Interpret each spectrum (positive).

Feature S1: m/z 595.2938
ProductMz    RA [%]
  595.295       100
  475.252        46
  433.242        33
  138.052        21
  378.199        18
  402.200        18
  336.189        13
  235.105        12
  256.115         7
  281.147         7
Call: Likely formula C26H44N4O10 ([M+Na]+, ion C26H44N4NaO10+). (p = 0.96). Observed at 66 s.
Assigned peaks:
  138.052: C5H9NNaO2+
  235.105: C10H16N2NaO3+
  336.189: C15H27N3NaO4+
  378.199: C17H29N3NaO5+
  402.200: C19H29N3NaO5+
  433.242: C20H34N4NaO5+
  595.295: precursor

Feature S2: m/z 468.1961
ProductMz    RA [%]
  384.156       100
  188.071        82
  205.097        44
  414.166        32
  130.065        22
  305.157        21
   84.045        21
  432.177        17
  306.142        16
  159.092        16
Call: Likely formula C21H29N3O9 ([M+H]+, ion C21H30N3O9+). Likely class: Carboxylic acids and derivatives. (p = 0.99). Observed at 64 s.
Assigned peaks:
  84.045: C4H6NO+
  130.065: C9H8N+
  159.092: C10H11N2+
  188.071: C11H10NO2+
  205.097: C11H13N2O2+
  384.156: C20H22N3O5+ (loss of CH8O4)
  414.166: C21H24N3O6+ (loss of 3 H2O)
  432.177: C21H26N3O7+ (loss of 2 H2O)
Chance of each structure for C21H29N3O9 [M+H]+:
  0.15 CC(O)C(NCC(=O)C(O)C(O)C(O)CO)C(=O)NC(Cc1c[nH]c2ccccc12)C(=O)O (in silico)
  0.85 none of these

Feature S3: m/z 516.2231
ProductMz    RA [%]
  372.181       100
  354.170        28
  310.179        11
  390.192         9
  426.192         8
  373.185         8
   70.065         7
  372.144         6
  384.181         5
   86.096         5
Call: Ion formula C27H34NO9+; adduct and structure open. (p = 0.98). Observed at 67 s.
Assigned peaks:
  70.065: C4H8N+
  86.096: C5H12N+
  310.179: C20H24NO2+
  354.170: C21H24NO4+
  372.144: C20H22NO6+
  372.181: C21H26NO5+
  384.181: C22H26NO5+
  390.192: C21H28NO6+
  426.192: C24H28NO6+ (loss of C3H6O3)

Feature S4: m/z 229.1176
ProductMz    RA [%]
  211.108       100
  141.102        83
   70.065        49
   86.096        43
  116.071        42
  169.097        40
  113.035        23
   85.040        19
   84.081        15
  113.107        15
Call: Likely formula C10H16N2O4 ([M+H]+, ion C10H17N2O4+). Likely class: Carboxylic acids and derivatives. (p = 0.97). Observed at 68 s.
Assigned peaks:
  70.065: C4H8N+
  84.081: C5H10N+
  85.040: C3H5N2O+
  86.096: C5H12N+
  113.035: C4H5N2O2+
  113.107: C6H13N2+
  116.071: C5H10NO2+
  141.102: C7H13N2O+ (loss of C3H4O3)
  169.097: C8H13N2O2+ (loss of C2H4O2)
  211.108: C10H15N2O3+ (loss of H2O)
Chance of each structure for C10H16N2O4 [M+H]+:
  0.17 CC(C)CC1NC(=O)C(CC(=O)O)NC1=O
  0.04 2-(5-butan-2-yl-3,6-dioxopiperazin-2-yl)acetic acid, CCC(C)C1NC(=O)C(CC(=O)O)NC1=O (in silico)
  0.79 none of these

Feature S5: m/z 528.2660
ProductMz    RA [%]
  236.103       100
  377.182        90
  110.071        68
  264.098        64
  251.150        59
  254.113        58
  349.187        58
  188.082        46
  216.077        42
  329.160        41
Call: Likely formula C23H37N5O9 ([M+H]+, ion C23H38N5O9+). Likely class: Carboxylic acids and derivatives. (p = 0.91). Observed at 60 s.
Assigned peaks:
  110.071: C5H8N3+
  188.082: C10H10N3O+
  216.077: C11H10N3O2+
  236.103: C11H14N3O3+
  254.113: C11H16N3O4+
  264.098: C12H14N3O4+
  329.160: C16H25O7+
Chance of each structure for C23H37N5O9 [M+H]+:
  0.15 CC(C)CC(NC(=O)C(Cc1cnc[nH]1)NCC(=O)C(O)C(O)C(O)CO)C(=O)N1CCCC1C(=O)O (in silico)
  0.05 CCC(C)C(NC(=O)C(Cc1cnc[nH]1)NCC(=O)C(O)C(O)C(O)CO)C(=O)N1CCCC1C(=O)O (in silico)
  0.80 none of these

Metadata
Species: Homo sapiens
MS platform: Q Exactive
Study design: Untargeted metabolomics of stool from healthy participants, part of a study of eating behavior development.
Clinical group: healthy
Material: stool
Method: C18 RP-UHPLC, Q Exactive, positive mode
Extract: ethanol-water (9:1)
Title: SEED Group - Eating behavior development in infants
